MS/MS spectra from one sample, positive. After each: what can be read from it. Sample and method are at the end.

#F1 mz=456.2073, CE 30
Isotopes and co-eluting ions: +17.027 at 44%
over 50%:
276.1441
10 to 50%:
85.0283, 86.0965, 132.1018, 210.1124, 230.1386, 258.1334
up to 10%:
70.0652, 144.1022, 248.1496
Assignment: Main product ions: 276.1441 C12H22NO6+, 258.1334 C12H20NO5+, 132.1018 C6H14NO2+, 86.0965 C5H12N+. C18H34NO12+; most likely C18H33NO12 as [M+H]+. No structure assigned. Confidence 0.96. Retention time: 1.2 min.
Chance of each structure for C18H33NO12 [M+H]+: CC(C)CC(NCC1(O)OCC(O)C(OC2OC(CO)C(O)C(O)C2O)C1O)C(=O)O: 23%; CC(C)CC(NCC1(O)OC(CO)C(OC2OC(CO)C(O)C(O)C2O)C1O)C(=O)O: 13%; none of these: 64%

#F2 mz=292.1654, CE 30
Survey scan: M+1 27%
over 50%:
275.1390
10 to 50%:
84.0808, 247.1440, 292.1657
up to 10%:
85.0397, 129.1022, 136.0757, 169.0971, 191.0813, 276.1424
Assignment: Ion formula C15H22N3O3+; adduct and structure open. Confidence 0.99. Retention time: 1.2 min.

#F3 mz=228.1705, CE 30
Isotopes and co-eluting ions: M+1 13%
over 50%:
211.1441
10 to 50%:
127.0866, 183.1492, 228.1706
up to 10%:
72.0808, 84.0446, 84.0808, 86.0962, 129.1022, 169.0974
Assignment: C11H22N3O2+; most likely C11H21N3O2 as [M+H]+. No structure assigned. Confidence 0.90. Retention time: 1.2 min.
Chance of each structure for C11H21N3O2 [M+H]+: 3-(4-aminobutyl)-6-propan-2-ylpiperazine-2,5-dione, CC(C)C1NC(=O)C(CCCCN)NC1=O (in silico): 18%; none of these: 82%

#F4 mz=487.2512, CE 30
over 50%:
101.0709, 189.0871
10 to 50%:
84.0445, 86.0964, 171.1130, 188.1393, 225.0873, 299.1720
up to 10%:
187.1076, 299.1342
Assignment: Peaks explained: 225.0873 C10H13N2O4+, 189.0871 C7H13N2O4+, 188.1393 C8H18N3O2+, 101.0709 C4H9N2O+, 86.0964 C5H12N+, 84.0445 C4H6NO+. C20H35N6O8+; most likely C20H34N6O8 as [M+H]+. No structure assigned. Confidence 0.99. Retention time: 1.2 min.

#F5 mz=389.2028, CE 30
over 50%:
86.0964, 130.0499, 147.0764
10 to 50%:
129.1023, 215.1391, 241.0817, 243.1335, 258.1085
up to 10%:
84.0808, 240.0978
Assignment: Main product ions: 147.0764 C5H11N2O3+, 130.0499 C5H8NO3+, 86.0964 C5H12N+. C16H29N4O7+; most likely C16H28N4O7 as [M+H]+. No structure assigned. Confidence 0.99. Retention time: 1.2 min.
Chance of each structure for C16H28N4O7 [M+H]+: Leu-Glu-Gln, CC(C)CC(N)C(=O)NC(CCC(=O)O)C(=O)NC(CCC(N)=O)C(=O)O: 9%; Ile-Glu-Gln, CCC(C)C(N)C(=O)NC(CCC(=O)O)C(=O)NC(CCC(N)=O)C(=O)O: 6%; none of these: 85%

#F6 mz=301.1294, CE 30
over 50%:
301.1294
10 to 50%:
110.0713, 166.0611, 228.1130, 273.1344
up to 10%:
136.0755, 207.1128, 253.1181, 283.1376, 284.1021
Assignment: Peaks explained: 284.1021 C15H14N3O3+, 273.1344 C14H17N4O2+, 228.1130 C13H14N3O+, 166.0611 C7H8N3O2+, 136.0755 C8H10NO+, 110.0713 C5H8N3+. Ion formula C15H17N4O3+; adduct and structure open. Confidence 0.97. Retention time: 1.2 min.
Chance of each structure: YH dipeptide, NC(Cc1ccc(O)cc1)C(=O)NC(Cc1cnc[nH]1)C(=O)O as [M+H-H2O]+: 24%; histidyltyrosine, NC(Cc1cnc[nH]1)C(=O)NC(Cc1ccc(O)cc1)C(=O)O as [M+H-H2O]+: 5%; O=C1NC(Cc2cnc[nH]2)C(=O)NC1Cc1ccc(O)cc1 as [M+H]+ (in silico): 3%; none of these: 68%

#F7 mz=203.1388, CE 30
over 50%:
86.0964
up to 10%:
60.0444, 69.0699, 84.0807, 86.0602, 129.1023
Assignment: Ion formula C9H19N2O3+; adduct and structure open. Confidence 1.00. Retention time: 1.2 min.

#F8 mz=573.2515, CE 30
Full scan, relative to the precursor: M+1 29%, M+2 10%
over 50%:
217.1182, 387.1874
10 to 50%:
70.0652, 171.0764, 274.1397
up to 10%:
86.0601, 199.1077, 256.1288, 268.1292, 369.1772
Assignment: C23H37N6O11+; most likely C23H36N6O11 as [M+H]+. No structure assigned. Class: Carboxylic acids and derivatives. Confidence 0.98. Retention time: 1.2 min.
Chance of each structure for C23H36N6O11 [M+H]+: CC(O)C(NC(=O)C1CCCN1C(=O)CNC(=O)C1CC(O)CN1C(=O)C(CCC(=O)O)NC(=O)CN)C(=O)O (in silico): 17%; none of these: 83%

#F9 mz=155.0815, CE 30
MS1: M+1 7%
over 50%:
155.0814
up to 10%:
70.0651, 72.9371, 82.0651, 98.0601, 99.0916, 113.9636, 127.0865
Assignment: Fragments: 127.0865 C6H11N2O+, 99.0916 C5H11N2+, 82.0651 C5H8N+, 70.0651 C4H8N+. Ion formula C7H11N2O2+; adduct and structure open. Class: Carboxylic acids and derivatives. May be an in-source fragment. Confidence 0.99. Retention time: 1.2 min.

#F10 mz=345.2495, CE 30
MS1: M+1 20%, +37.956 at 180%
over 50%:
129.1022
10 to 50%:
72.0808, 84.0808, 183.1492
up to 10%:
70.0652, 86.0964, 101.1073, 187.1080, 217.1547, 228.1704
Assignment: Peaks explained: 129.1022 C6H13N2O+, 84.0808 C5H10N+. C16H33N4O4+; most likely C16H32N4O4 as [M+H]+. No structure assigned. Confidence 0.98. Retention time: 1.2 min.
Chance of each structure for C16H32N4O4 [M+H]+: Lys-Val-Val, CC(C)C(NC(=O)C(NC(=O)C(N)CCCCN)C(C)C)C(=O)O: 44%; none of these: 56%

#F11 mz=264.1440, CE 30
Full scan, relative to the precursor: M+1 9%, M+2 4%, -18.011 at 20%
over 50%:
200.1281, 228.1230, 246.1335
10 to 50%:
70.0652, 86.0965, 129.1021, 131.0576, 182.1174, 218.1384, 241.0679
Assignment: C11H22NO6+; most likely C11H21NO6 as [M+H]+. No structure assigned. Confidence 0.96. Retention time: 1.3 min.
Chance of each structure for C11H21NO6 [M+H]+: CC(C)CC(NCC(=O)C(O)C(O)CO)C(=O)O: 42%; CC(C)CC(NCC1(O)OCC(O)C1O)C(=O)O (in silico): 6%; CCC(C)C(NCC(=O)C(O)C(O)CO)C(=O)O: 4%; none of these: 48%

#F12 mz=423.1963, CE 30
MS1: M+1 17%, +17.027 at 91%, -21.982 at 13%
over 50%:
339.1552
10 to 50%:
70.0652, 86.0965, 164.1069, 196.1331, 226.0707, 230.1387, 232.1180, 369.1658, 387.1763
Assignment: Peaks explained: 339.1552 C16H23N2O6+, 86.0965 C5H12N+. C17H31N2O10+; most likely C17H30N2O10 as [M+H]+. No structure assigned. Confidence 0.93. Retention time: 1.3 min.
Chance of each structure for C17H30N2O10 [M+H]+: N-Fructosyl isoleucylglutamate, CCC(C)C(NCC1(O)OCC(O)C(O)C1O)C(=O)NC(CCC(=O)O)C(=O)O: 14%; CC(C)CC(NCC(=O)C(O)C(O)C(O)CO)C(=O)NC(CCC(=O)O)C(=O)O (in silico): 10%; none of these: 76%

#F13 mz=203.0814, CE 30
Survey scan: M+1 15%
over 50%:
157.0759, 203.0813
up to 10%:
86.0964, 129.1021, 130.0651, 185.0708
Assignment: Assigned ions: 185.0708 C11H9N2O+, 157.0759 C10H9N2+, 130.0651 C9H8N+. Ion formula C11H11N2O2+; adduct and structure open. Confidence 1.00. Retention time: 1.3 min.

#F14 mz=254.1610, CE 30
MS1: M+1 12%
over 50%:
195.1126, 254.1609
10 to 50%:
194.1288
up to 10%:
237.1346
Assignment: Main product ions: 237.1346 C11H17N4O2+, 195.1126 C10H15N2O2+, 194.1288 C10H16N3O+. Ion formula C11H20N5O2+; adduct and structure open. Class: Carboxylic acids and derivatives. Confidence 1.00. Retention time: 1.3 min.

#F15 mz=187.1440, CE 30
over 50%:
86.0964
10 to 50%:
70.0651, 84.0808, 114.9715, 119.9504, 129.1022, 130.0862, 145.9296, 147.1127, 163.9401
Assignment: Ion formula C9H19N2O2+; adduct and structure open. May be an in-source fragment. Confidence 0.93. Retention time: 1.3 min.

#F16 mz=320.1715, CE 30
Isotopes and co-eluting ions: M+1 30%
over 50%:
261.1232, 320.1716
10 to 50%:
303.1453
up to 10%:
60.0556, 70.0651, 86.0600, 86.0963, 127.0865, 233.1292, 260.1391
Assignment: Peaks explained: 303.1453 C15H19N4O3+, 261.1232 C14H17N2O3+, 70.0651 C4H8N+. Ion formula C15H22N5O3+; adduct and structure open. Confidence 0.95. Retention time: 1.4 min.

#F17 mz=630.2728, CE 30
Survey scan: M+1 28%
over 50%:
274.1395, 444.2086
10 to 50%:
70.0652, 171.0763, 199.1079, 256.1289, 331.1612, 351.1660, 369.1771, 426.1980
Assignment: Assigned ions: 274.1395 C11H20N3O5+, 171.0763 C7H11N2O3+. C25H40N7O12+; most likely C25H39N7O12 as [M+H]+. No structure assigned. Confidence 0.92. Retention time: 1.4 min.
Chance of each structure for C25H39N7O12 [M+H]+: CC(O)C(NC(=O)C1CCCN1C(=O)CNC(=O)C1CC(O)CN1C(=O)C(CCC(=O)O)NC(=O)CN)C(=O)NCC(=O)O (in silico): 15%; none of these: 85%

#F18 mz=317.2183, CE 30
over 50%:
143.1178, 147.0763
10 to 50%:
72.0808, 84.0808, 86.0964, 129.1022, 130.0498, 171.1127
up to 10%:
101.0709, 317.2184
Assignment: Fragment formulas: 147.0763 C5H11N2O3+, 143.1178 C7H15N2O+. C14H29N4O4+; most likely C14H28N4O4 as [M+H]+. No structure assigned. Confidence 0.92. Retention time: 1.4 min.

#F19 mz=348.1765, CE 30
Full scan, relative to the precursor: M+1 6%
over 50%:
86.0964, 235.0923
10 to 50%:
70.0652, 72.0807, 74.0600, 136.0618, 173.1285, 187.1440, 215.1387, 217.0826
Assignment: Fragments: 235.0923 C8H15N2O6+, 187.1440 C9H19N2O2+, 86.0964 C5H12N+, 74.0600 C3H8NO+. C14H26N3O7+; most likely C14H25N3O7 as [M+H]+. No structure assigned. Class: Polypeptides. Confidence 0.93. Retention time: 1.4 min.
Chance of each structure for C14H25N3O7 [M+H]+: Leu-Ser-Glu, CC(C)CC(N)C(=O)NC(CO)C(=O)NC(CCC(=O)O)C(=O)O: 14%; none of these: 86%

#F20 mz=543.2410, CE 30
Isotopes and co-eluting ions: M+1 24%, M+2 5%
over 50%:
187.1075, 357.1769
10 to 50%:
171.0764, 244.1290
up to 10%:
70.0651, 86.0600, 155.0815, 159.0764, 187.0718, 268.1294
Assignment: C22H35N6O10+; most likely C22H34N6O10 as [M+H]+. No structure assigned. Confidence 0.94. Retention time: 1.4 min.

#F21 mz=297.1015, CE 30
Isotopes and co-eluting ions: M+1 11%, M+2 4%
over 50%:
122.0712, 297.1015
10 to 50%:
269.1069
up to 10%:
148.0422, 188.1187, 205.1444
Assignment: Fragments: 269.1069 C11H17N4O2S+, 122.0712 C6H8N3+. Tentative composition C12H17N4O3S+. Confidence 0.78. Retention time: 1.4 min.

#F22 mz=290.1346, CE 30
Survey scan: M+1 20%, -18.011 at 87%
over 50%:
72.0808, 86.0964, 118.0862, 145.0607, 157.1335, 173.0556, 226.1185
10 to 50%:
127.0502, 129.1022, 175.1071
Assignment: Assigned ions: 226.1185 C10H16N3O3+, 145.0607 C5H9N2O3+, 118.0862 C5H12NO2+, 72.0808 C4H10N+. C11H20N3O6+; most likely C11H19N3O6 as [M+H]+. No structure assigned. Confidence 0.97. Retention time: 1.4 min.
Chance of each structure for C11H19N3O6 [M+H]+: Asp-Gly-Val, CC(C)C(NC(=O)CNC(=O)C(N)CC(=O)O)C(=O)O: 14%; CC(C)C(NC(=O)CNC(=O)CC(N)C(=O)O)C(=O)O (in silico): 4%; none of these: 82%

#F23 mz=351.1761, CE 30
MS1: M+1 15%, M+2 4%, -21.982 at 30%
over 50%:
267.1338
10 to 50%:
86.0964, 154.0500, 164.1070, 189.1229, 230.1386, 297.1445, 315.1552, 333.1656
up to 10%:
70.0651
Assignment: C14H27N2O8+; most likely C14H26N2O8 as [M+H]+. No structure assigned. Confidence 0.98. Retention time: 1.4 min.
Chance of each structure for C14H26N2O8 [M+H]+: CC(C)CC(NCC(=O)C(O)C(O)C(O)CO)C(=O)NCC(=O)O (in silico): 10%; CC(C)CC(NC(C=O)C(O)C(O)C(O)CO)C(=O)NCC(=O)O (in silico): 3%; none of these: 87%

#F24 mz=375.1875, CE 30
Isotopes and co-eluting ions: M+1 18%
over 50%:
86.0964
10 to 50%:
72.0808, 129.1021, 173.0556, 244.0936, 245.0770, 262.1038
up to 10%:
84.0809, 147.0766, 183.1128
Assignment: C15H27N4O7+; most likely C15H26N4O7 as [M+H]+. No structure assigned. Confidence 0.99. Retention time: 1.5 min.

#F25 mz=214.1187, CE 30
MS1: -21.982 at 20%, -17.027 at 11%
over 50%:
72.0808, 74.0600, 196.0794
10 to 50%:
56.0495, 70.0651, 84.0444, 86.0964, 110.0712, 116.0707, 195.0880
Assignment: Fragment formulas: 110.0712 C5H8N3+, 86.0964 C5H12N+, 74.0600 C3H8NO+, 72.0808 C4H10N+, 70.0651 C4H8N+, 56.0495 C3H6N+. Ion formula C9H16N3O3+; adduct and structure open. Confidence 0.94. Retention time: 1.5 min.

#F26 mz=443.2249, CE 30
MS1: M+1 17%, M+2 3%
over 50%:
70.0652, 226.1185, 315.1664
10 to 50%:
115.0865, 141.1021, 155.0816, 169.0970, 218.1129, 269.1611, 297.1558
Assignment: Assigned ions: 315.1664 C13H23N4O5+, 269.1611 C12H21N4O3+, 226.1185 C10H16N3O3+, 169.0970 C8H13N2O2+, 141.1021 C7H13N2O+, 70.0652 C4H8N+. C18H31N6O7+; most likely C18H30N6O7 as [M+H]+. No structure assigned. Confidence 0.99. Retention time: 1.5 min.
Chance of each structure for C18H30N6O7 [M+H]+: CC(N)C(=O)NCC(=O)N1CCCC1C(=O)NC(C)C(=O)NCC(=O)NC(C)C(=O)O (in silico): 13%; none of these: 87%

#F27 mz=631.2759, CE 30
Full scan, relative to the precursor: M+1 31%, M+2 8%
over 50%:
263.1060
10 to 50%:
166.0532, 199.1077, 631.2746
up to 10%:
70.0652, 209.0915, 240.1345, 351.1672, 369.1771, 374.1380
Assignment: Fragment formulas: 369.1771 C16H25N4O6+, 240.1345 C11H18N3O3+, 209.0915 C10H13N2O3+, 199.1077 C9H15N2O3+, 166.0532 C5H12NO3S+, 70.0652 C4H8N+. C26H43N6O10S+; most likely C26H42N6O10S as [M+H]+. No structure assigned. Class: Polypeptides. Confidence 0.92. Retention time: 1.5 min.
Chance of each structure for C26H42N6O10S [M+H]+: CS(=O)CCC(NC(=O)C1CCCN1C(=O)C(CCC(=O)O)NC(=O)C(CCCCN)NC(=O)C1CCC(=O)N1)C(=O)O (in silico): 23%; none of these: 77%

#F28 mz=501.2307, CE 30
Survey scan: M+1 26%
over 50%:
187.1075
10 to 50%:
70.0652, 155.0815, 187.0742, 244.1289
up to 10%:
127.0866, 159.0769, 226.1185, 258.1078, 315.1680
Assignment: Assigned ions: 244.1289 C10H18N3O4+, 187.1075 C8H15N2O3+. C20H33N6O9+; most likely C20H32N6O9 as [M+H]+. No structure assigned. Class: Polypeptides. Confidence 0.93. Retention time: 1.5 min.

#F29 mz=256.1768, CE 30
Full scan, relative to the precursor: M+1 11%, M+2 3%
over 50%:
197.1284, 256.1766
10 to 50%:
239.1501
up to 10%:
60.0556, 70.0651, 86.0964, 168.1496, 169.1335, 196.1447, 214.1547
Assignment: Fragments: 239.1501 C11H19N4O2+, 197.1284 C10H17N2O2+. C11H22N5O2+; most likely C11H21N5O2 as [M+H]+. No structure assigned. Confidence 0.97. Retention time: 1.6 min.
Chance of each structure for C11H21N5O2 [M+H]+: CC(C)C1NC(=O)C(CCCNC(=N)N)NC1=O (in silico): 18%; none of these: 82%

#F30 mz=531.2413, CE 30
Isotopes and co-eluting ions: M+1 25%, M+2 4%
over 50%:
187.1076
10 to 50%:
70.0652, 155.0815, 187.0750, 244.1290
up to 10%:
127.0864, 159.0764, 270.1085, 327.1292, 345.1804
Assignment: Assigned ions: 244.1290 C10H18N3O4+, 187.1076 C8H15N2O3+, 187.0750 C12H11O2+, 159.0764 C6H11N2O3+, 155.0815 C7H11N2O2+, 70.0652 C4H8N+. C21H35N6O10+; most likely C21H34N6O10 as [M+H]+. No structure assigned. Confidence 0.98. Retention time: 1.6 min.

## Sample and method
Species: Lacticaseibacillus casei
Mass spectrometer: Thermo Orbitrap Exploris 120
Sample: time: 2 hours; genotype: wild type; treatment: hydrogen peroxide oxidative stress; medium: MRS; dose: 1.5 mM; material: bacterial cells; method: positive ion mode, reversed phase
Title: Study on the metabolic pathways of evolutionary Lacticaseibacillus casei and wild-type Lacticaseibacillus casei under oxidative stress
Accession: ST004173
